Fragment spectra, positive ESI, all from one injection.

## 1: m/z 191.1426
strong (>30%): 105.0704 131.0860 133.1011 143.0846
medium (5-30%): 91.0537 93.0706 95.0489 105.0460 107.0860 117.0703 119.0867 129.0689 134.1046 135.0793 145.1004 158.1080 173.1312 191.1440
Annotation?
Ion formula C13H19O+; adduct and structure open. (p = 1.00). Observed at 204 s.
Assigned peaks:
  91.0537: C7H7+
  93.0706: C7H9+ (loss of C6H10O)
  95.0489: C6H7O+ (loss of C7H12)
  105.0704: C8H9+ (loss of C5H10O)
  107.0860: C8H11+ (loss of C5H8O)
  117.0703: C9H9+ (loss of C4H10O)
  119.0867: C9H11+ (loss of C4H8O)
  129.0689: C10H9+ (loss of C3H10O)
  131.0860: C10H11+ (loss of C3H8O)
  133.1011: C10H13+ (loss of C3H6O)
  135.0793: C9H11O+ (loss of C4H8)
  143.0846: C11H11+ (loss of C2H8O)
  145.1004: C11H13+ (loss of C2H6O)
  173.1312: C13H17+ (loss of H2O)
  191.1440: C13H19O+ precursor

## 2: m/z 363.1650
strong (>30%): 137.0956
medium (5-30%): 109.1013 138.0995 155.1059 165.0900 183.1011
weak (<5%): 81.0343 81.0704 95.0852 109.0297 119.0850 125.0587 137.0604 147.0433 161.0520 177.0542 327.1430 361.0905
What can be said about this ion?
Ion formula C16H27O9+; adduct and structure open. (p = 0.98). Observed at 208 s.
Assigned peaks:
  109.1013: C8H13+
  137.0956: C9H13O+
  155.1059: C9H15O2+
  165.0900: C10H13O2+
  183.1011: C10H15O3+

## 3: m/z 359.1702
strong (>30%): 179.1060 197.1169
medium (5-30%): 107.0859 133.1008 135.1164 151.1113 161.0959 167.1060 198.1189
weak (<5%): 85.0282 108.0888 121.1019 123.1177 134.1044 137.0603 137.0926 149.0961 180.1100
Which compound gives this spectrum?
C17H27O8+; most likely C17H26O8 as [M+H]+. No structure assigned. (p = 0.97). Observed at 211 s.
Assigned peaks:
  107.0859: C8H11+
  133.1008: C10H13+
  135.1164: C10H15+
  151.1113: C10H15O+
  161.0959: C11H13O+
  167.1060: C10H15O2+
  179.1060: C11H15O2+
  197.1169: C11H17O3+

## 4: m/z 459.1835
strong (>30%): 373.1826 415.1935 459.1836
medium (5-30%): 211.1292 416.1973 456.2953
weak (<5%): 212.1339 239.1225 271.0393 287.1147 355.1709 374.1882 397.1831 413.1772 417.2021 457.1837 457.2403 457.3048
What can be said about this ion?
C19H32NaO11+; most likely C19H32O11 as [M+Na]+. No structure assigned. (p = 0.92). Observed at 222 s.
Assigned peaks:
  211.1292: C10H20NaO3+
  373.1826: C16H30NaO8+ (loss of C3H2O3)
  415.1935: C18H32NaO9+ (loss of CO2)
  459.1836: C19H32NaO11+ precursor

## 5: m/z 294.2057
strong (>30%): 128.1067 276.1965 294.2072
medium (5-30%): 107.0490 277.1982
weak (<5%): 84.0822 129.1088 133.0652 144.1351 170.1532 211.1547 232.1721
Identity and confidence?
C17H28NO3+; most likely C17H27NO3 as [M+H]+. No structure assigned. (p = 0.88). Observed at 104 s.
Assigned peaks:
  107.0490: C7H7O+
  128.1067: C7H14NO+
  170.1532: C10H20NO+
  276.1965: C17H26NO2+ (loss of H2O)
  294.2072: C17H28NO3+ precursor

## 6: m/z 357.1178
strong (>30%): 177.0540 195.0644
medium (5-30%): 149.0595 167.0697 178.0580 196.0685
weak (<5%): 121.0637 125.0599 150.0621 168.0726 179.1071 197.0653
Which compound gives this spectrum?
Gentiopicroside, C16H20O9, [M+H]+, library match (level 2). SMILES C=CC1C2=CCOC(=O)C2=COC1OC1OC(CO)C(O)C(O)C1O A positional isomer or stereoisomer could give the same spectrum. Belongs to Organic oxygen compounds > Organooxygen compounds. Observed at 197 s.
Assigned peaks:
  121.0637: C8H9O+
  149.0595: C9H9O2+
  177.0540: C10H9O3+
  195.0644: C10H11O4+

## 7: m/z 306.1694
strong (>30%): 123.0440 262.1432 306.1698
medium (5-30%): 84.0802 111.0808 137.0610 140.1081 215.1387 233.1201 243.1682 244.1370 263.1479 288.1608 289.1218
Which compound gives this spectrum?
Ion formula C17H24NO4+; adduct and structure open. (p = 0.99). Observed at 68 s.
Assigned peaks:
  84.0802: C5H10N+
  111.0808: C7H11O+
  123.0440: C7H7O2+
  140.1081: C8H14NO+
  262.1432: C15H20NO3+ (loss of C2H4O)
  288.1608: C17H22NO3+ (loss of H2O)
  306.1698: C17H24NO4+ precursor

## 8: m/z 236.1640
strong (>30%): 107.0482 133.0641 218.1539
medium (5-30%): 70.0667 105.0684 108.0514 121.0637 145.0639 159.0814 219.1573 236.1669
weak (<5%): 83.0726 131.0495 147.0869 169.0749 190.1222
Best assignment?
C14H22NO2+; most likely C14H21NO2 as [M+H]+. No structure assigned. (p = 0.96). Observed at 96 s.
Assigned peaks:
  105.0684: C8H9+
  107.0482: C7H7O+
  121.0637: C8H9O+
  133.0641: C9H9O+
  159.0814: C11H11O+ (loss of C3H11NO)
  218.1539: C14H20NO+ (loss of H2O)
  236.1669: C14H22NO2+ precursor

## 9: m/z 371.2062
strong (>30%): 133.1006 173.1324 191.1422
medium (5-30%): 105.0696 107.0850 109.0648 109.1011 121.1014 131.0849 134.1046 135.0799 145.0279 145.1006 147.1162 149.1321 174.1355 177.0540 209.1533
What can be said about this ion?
C19H31O7+; most likely C19H30O7 as [M+H]+. No structure assigned. Class: Prenol lipids. (p = 0.85). Observed at 204 s.
Assigned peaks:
  105.0696: C8H9+
  107.0850: C8H11+
  109.0648: C7H9O+
  109.1011: C8H13+
  121.1014: C9H13+
  131.0849: C10H11+
  133.1006: C10H13+
  135.0799: C9H11O+
  145.0279: C9H5O2+
  145.1006: C11H13+
  147.1162: C11H15+
  149.1321: C11H17+
  173.1324: C13H17+
  177.0540: C10H9O3+
  191.1422: C13H19O+
  209.1533: C13H21O2+

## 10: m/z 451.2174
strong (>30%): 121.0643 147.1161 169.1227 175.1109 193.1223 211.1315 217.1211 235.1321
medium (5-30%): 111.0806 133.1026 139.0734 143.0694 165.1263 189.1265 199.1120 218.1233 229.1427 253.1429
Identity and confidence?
C20H35O11+; most likely C20H34O11 as [M+H]+. No structure assigned. (p = 0.93). Observed at 216 s.
Assigned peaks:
  111.0806: C7H11O+
  121.0643: C8H9O+
  143.0694: C7H11O3+
  147.1161: C11H15+
  165.1263: C11H17O+
  169.1227: C10H17O2+
  175.1109: C12H15O+
  189.1265: C13H17O+
  193.1223: C12H17O2+
  199.1120: C14H15O+
  211.1315: C12H19O3+
  217.1211: C14H17O2+
  229.1427: C12H21O4+
  235.1321: C14H19O3+
  253.1429: C14H21O4+
Candidates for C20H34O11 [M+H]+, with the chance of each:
  CC(CC=CCC(C)C(CC(=O)O)OC1OC(CO)C(O)C(O)C1O)C(O)CC(=O)O, p=0.23
  something else, p=0.77

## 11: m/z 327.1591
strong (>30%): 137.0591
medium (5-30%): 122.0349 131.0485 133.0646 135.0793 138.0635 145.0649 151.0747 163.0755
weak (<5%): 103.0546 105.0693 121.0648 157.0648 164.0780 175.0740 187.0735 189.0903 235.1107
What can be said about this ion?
Ion formula C20H23O4+; adduct and structure open. (p = 1.00). Observed at 220 s.
Assigned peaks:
  103.0546: C8H7+
  121.0648: C8H9O+
  131.0485: C9H7O+
  133.0646: C9H9O+
  135.0793: C9H11O+
  137.0591: C8H9O2+
  145.0649: C10H9O+
  151.0747: C9H11O2+
  163.0755: C10H11O2+
Candidates, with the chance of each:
  Secoisolariciresinol, COc1cc(CC(CO)C(CO)Cc2ccc(O)c(OC)c2)ccc1O as [M+H-2H2O]+, p=0.30
  COc1ccc2c(c1)CC(C1COc3ccc(OC)cc3C1)CO2 as [M+H]+, p=0.03
  something else, p=0.67

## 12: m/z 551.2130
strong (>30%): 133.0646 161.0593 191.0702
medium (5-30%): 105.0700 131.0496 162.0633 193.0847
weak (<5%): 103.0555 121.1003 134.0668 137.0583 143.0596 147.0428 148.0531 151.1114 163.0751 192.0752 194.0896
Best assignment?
Level 3: related to the [M+H-H2O]+ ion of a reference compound, COc1ccc(C(OC2OC(CO)C(O)C(O)C2O)C(CO)Oc2ccc(C=CCO)cc2OC)cc1O, with +CH2O (+30.0106 Da). Ion formula C27H35O12+. The scaffold is a hypothesis. Observed at 217 s.
Assigned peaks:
  103.0555: C8H7+
  105.0700: C8H9+
  131.0496: C9H7O+
  133.0646: C9H9O+
  137.0583: C8H9O2+
  147.0428: C9H7O2+
  161.0593: C10H9O2+
  163.0751: C10H11O2+
  191.0702: C11H11O3+
  193.0847: C11H13O3+

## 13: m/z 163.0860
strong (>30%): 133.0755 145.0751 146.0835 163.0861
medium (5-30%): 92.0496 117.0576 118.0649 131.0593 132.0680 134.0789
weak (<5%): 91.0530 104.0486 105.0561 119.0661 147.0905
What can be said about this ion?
C9H11N2O+; most likely C9H10N2O as [M+H]+. No structure assigned. (p = 1.00). Observed at 26 s.
Assigned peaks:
  92.0496: C6H6N+ (loss of C3H5NO)
  118.0649: C8H8N+ (loss of CH3NO)
  131.0593: C8H7N2+ (loss of CH4O)
  133.0755: C8H9N2+ (loss of CH2O)
  145.0751: C9H9N2+ (loss of H2O)
  163.0861: C9H11N2O+ precursor

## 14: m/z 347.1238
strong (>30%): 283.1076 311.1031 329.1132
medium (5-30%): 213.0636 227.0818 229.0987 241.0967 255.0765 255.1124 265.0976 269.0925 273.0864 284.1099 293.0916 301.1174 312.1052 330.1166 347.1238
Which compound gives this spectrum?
C17H19N2O6+; most likely C17H18N2O6 as [M+H]+. No structure assigned. (p = 0.94). Observed at 235 s.
Assigned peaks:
  227.0818: C13H11N2O2+
  229.0987: C13H13N2O2+
  241.0967: C14H13N2O2+
  255.0765: C14H11N2O3+ (loss of C3H8O3)
  255.1124: C15H15N2O2+ (loss of C2H4O4)
  265.0976: C16H13N2O2+ (loss of CH6O4)
  269.0925: C15H13N2O3+ (loss of C2H6O3)
  273.0864: C14H13N2O4+ (loss of C3H6O2)
  283.1076: C16H15N2O3+ (loss of CH2O2 + H2O)
  293.0916: C17H13N2O3+ (loss of 3 H2O)
  301.1174: C16H17N2O4+ (loss of CH2O2)
  311.1031: C17H15N2O4+ (loss of 2 H2O)
  329.1132: C17H17N2O5+ (loss of H2O)
  347.1238: C17H19N2O6+ precursor

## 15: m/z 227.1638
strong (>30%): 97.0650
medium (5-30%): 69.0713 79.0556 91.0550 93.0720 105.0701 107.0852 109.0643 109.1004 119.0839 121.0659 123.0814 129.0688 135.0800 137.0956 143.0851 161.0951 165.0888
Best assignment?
C13H23O3+; most likely C13H22O3 as [M+H]+. No structure assigned. (p = 0.91). Observed at 212 s.
Assigned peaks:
  91.0550: C7H7+
  97.0650: C6H9O+
  105.0701: C8H9+
  107.0852: C8H11+
  109.0643: C7H9O+
  109.1004: C8H13+
  121.0659: C8H9O+
  123.0814: C8H11O+
  129.0688: C10H9+ (loss of C3H14O3)
  137.0956: C9H13O+ (loss of C4H10O2)
  143.0851: C11H11+ (loss of C2H12O3)
  161.0951: C11H13O+ (loss of C2H10O2)

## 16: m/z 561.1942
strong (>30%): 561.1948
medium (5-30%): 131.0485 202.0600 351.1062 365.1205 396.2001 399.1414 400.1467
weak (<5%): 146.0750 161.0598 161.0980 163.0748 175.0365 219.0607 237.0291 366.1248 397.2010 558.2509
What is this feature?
C26H34NaO12+; most likely C26H34O12 as [M+Na]+. No structure assigned. Class: Lignan glycosides. (p = 0.93). Observed at 199 s.
Assigned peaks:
  131.0485: C9H7O+
  161.0598: C10H9O2+
  163.0748: C10H11O2+
  175.0365: C8H8NaO3+
  219.0607: C10H12NaO4+
  399.1414: C20H24NaO7+
  561.1948: C26H34NaO12+ precursor
Candidates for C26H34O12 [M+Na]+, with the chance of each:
  Citrusin A, COc1cc(C=CCO)ccc1OC(CO)C(O)c1ccc(OC2OC(CO)C(O)C(O)C2O)c(OC)c1, p=0.45
  COc1cc(C(O)C(COC2OC(CO)C(O)C(O)C2O)Oc2ccc(C=CCO)cc2OC)ccc1O, p=0.04
  COc1ccc(C=CCO)cc1OC(CO)C(O)c1ccc(OC2OC(CO)C(O)C(O)C2O)c(OC)c1, p=0.03
  something else, p=0.48

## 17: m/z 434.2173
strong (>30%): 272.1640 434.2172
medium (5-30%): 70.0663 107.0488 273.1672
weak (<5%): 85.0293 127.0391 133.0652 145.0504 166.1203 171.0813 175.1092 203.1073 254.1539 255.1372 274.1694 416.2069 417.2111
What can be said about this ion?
C23H32NO7+; most likely C23H31NO7 as [M+H]+. No structure assigned. (p = 0.93). Observed at 59 s.
Assigned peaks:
  70.0663: C4H8N+
  107.0488: C7H7O+
  127.0391: C6H7O3+
  145.0504: C6H9O4+
  254.1539: C17H20NO+
  272.1640: C17H22NO2+
  416.2069: C23H30NO6+ (loss of H2O)
  434.2172: C23H32NO7+ precursor

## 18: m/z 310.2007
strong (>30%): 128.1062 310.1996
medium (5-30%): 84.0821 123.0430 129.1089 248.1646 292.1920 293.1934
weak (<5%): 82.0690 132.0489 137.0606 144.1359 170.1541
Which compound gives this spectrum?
Ion formula probably C17H28NO4+. (p = 0.72). Observed at 59 s.
Assigned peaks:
  123.0430: C7H7O2+
  128.1062: C7H14NO+
  137.0606: C8H9O2+
  170.1541: C10H20NO+
  248.1646: C15H22NO2+ (loss of C2H6O2)
  292.1920: C17H26NO3+ (loss of H2O)
  310.1996: C17H28NO4+ precursor

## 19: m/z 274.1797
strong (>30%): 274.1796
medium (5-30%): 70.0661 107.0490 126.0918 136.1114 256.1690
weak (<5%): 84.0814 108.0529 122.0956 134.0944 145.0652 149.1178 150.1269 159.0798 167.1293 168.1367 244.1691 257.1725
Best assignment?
C17H24NO2+; most likely C17H23NO2 as [M+H]+. No structure assigned. (p = 0.74). Observed at 182 s.
Assigned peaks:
  70.0661: C4H8N+
  84.0814: C5H10N+
  107.0490: C7H7O+
  122.0956: C8H12N+
  126.0918: C7H12NO+
  136.1114: C9H14N+
  145.0652: C10H9O+
  150.1269: C10H16N+
  159.0798: C11H11O+
  168.1367: C10H18NO+
  244.1691: C16H22NO+ (loss of CH2O)
  256.1690: C17H22NO+ (loss of H2O)
  274.1796: C17H24NO2+ precursor

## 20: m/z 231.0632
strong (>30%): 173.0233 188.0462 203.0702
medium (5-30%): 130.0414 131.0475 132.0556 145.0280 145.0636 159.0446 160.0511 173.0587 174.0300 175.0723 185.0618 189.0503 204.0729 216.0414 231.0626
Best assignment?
Ion formula C13H11O4+; adduct and structure open. (p = 1.00). Observed at 216 s.
Assigned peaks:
  145.0280: C9H5O2+ (loss of C4H6O2)
  145.0636: C10H9O+ (loss of C3H2O3)
  159.0446: C10H7O2+ (loss of C3H4O2)
  173.0587: C11H9O2+ (loss of C2H2O2)
  203.0702: C12H11O3+ (loss of CO)
  231.0626: C13H11O4+ precursor

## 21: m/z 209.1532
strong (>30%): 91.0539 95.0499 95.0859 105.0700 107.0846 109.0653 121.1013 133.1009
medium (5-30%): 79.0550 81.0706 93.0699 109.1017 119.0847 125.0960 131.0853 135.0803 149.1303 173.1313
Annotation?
Ion formula C13H21O2+; adduct and structure open. (p = 1.00). Observed at 204 s.
Assigned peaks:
  79.0550: C6H7+
  81.0706: C6H9+
  91.0539: C7H7+
  93.0699: C7H9+
  95.0499: C6H7O+
  95.0859: C7H11+
  105.0700: C8H9+
  107.0846: C8H11+
  109.0653: C7H9O+
  109.1017: C8H13+
  119.0847: C9H11+ (loss of C4H10O2)
  121.1013: C9H13+ (loss of C4H8O2)
  125.0960: C8H13O+ (loss of C5H8O)
  131.0853: C10H11+ (loss of C3H10O2)
  133.1009: C10H13+ (loss of C3H8O2)
  135.0803: C9H11O+ (loss of C4H10O)
  173.1313: C13H17+ (loss of 2 H2O)

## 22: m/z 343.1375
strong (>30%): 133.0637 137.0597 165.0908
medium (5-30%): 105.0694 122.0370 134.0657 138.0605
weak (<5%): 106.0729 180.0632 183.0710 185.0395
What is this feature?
Ion formula C16H23O8+; adduct and structure open. (p = 0.98). Observed at 40 s.
Assigned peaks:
  105.0694: C8H9+
  133.0637: C9H9O+
  137.0597: C8H9O2+
  165.0908: C10H13O2+

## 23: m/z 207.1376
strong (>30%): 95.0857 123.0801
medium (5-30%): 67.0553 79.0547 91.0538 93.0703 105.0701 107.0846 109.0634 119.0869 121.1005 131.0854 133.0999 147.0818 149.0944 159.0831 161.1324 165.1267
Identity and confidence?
Ion formula C13H19O2+; adduct and structure open. (p = 1.00). Observed at 192 s.
Assigned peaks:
  67.0553: C5H7+
  79.0547: C6H7+
  91.0538: C7H7+
  93.0703: C7H9+
  95.0857: C7H11+
  105.0701: C8H9+
  107.0846: C8H11+
  109.0634: C7H9O+ (loss of C6H10O)
  121.1005: C9H13+ (loss of C4H6O2)
  123.0801: C8H11O+ (loss of C5H8O)
  131.0854: C10H11+ (loss of C3H8O2)
  133.0999: C10H13+ (loss of C3H6O2)
  161.1324: C12H17+ (loss of CH2O2)
  165.1267: C11H17O+ (loss of C2H2O)

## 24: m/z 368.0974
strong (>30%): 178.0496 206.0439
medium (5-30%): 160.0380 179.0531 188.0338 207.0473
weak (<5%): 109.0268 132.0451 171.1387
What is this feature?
C16H18NO9+; most likely C16H17NO9 as [M+H]+. No structure assigned. (p = 0.98). Observed at 41 s.
Assigned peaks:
  132.0451: C8H6NO+
  160.0380: C9H6NO2+
  178.0496: C9H8NO3+
  188.0338: C10H6NO3+
  206.0439: C10H8NO4+
Candidates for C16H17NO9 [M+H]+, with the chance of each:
  Xanthurenate-8-O-glucoside, O=C(O)c1cc(O)c2cccc(OC3OC(CO)C(O)C(O)C3O)c2n1, p=0.19
  O=C(O)c1cc(OC2OC(CO)C(O)C(O)C2O)c2cccc(O)c2n1, p=0.03
  something else, p=0.78

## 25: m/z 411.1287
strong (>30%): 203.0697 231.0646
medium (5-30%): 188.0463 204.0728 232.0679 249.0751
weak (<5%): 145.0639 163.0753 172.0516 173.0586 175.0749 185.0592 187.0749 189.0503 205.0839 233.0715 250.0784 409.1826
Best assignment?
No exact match. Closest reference: Tinnevellin glucoside, COc1cc(OC2OC(CO)C(O)C(O)C2O)cc2cc(C)c(C(C)=O)c(O)c12 ([M+H]+ 409.1493), shifted by +1.9793 (+O -CH2). That gives C19H22O10 ([M+H]+). The link is tentative. Observed at 215 s.
Assigned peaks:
  173.0586: C11H9O2+
  175.0749: C11H11O2+
  187.0749: C12H11O2+
  203.0697: C12H11O3+
  205.0839: C12H13O3+
  231.0646: C13H11O4+
  249.0751: C13H13O5+

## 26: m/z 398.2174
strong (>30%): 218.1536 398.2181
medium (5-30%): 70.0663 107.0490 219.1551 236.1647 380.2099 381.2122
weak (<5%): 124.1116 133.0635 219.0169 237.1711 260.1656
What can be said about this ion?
C20H32NO7+; most likely C20H31NO7 as [M+H]+. No structure assigned. (p = 0.98). Observed at 45 s.
Assigned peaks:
  70.0663: C4H8N+
  107.0490: C7H7O+
  133.0635: C9H9O+
  218.1536: C14H20NO+
  236.1647: C14H22NO2+
  237.1711: C11H25O5+
  260.1656: C16H22NO2+
  398.2181: C20H32NO7+ precursor

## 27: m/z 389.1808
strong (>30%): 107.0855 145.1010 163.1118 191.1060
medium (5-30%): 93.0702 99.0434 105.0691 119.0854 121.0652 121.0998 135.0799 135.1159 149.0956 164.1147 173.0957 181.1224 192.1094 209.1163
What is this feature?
Ion formula C18H29O9+; adduct and structure open. (p = 1.00). Observed at 238 s.
Assigned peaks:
  93.0702: C7H9+
  99.0434: C5H7O2+
  105.0691: C8H9+
  107.0855: C8H11+
  119.0854: C9H11+
  121.0652: C8H9O+
  121.0998: C9H13+
  135.0799: C9H11O+
  135.1159: C10H15+
  145.1010: C11H13+
  149.0956: C10H13O+
  163.1118: C11H15O+
  173.0957: C12H13O+
  181.1224: C11H17O2+
  191.1060: C12H15O2+
  209.1163: C12H17O3+

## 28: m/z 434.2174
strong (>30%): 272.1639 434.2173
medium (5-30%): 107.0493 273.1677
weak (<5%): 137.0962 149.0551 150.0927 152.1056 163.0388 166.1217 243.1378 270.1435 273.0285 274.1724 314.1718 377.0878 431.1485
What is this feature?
C23H32NO7+; most likely C23H31NO7 as [M+H]+. No structure assigned. (p = 0.93). Observed at 133 s.
Assigned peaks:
  107.0493: C7H7O+
  163.0388: C9H7O3+
  272.1639: C17H22NO2+
  434.2173: C23H32NO7+ precursor

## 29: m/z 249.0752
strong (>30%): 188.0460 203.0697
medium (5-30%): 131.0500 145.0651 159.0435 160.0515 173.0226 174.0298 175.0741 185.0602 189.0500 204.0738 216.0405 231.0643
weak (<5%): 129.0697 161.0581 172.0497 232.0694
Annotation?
Ion formula C13H13O5+; adduct and structure open. (p = 1.00) Co-elutes with scan 25, which gives this ion as a fragment: possibly formed in the source. Observed at 215 s.
Assigned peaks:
  129.0697: C10H9+
  131.0500: C9H7O+
  145.0651: C10H9O+
  159.0435: C10H7O2+ (loss of C3H6O3)
  175.0741: C11H11O2+ (loss of C2H2O3)
  185.0602: C12H9O2+ (loss of CH2O2 + H2O)
  203.0697: C12H11O3+ (loss of CH2O2)
  231.0643: C13H11O4+ (loss of H2O)

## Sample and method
Source given for the study: food metagenome
MS platform: maXis
Study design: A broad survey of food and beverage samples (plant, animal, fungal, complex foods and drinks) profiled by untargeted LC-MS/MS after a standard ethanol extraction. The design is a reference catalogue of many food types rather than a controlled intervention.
Material: Cilantro_raw
Setting: solid material, frozen
Food category: food_source_plant
Extract: ethanol-water (19:1)
Method: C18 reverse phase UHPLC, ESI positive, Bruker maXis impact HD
Project: GFOP - Food - Beverage - Data set 1
MassIVE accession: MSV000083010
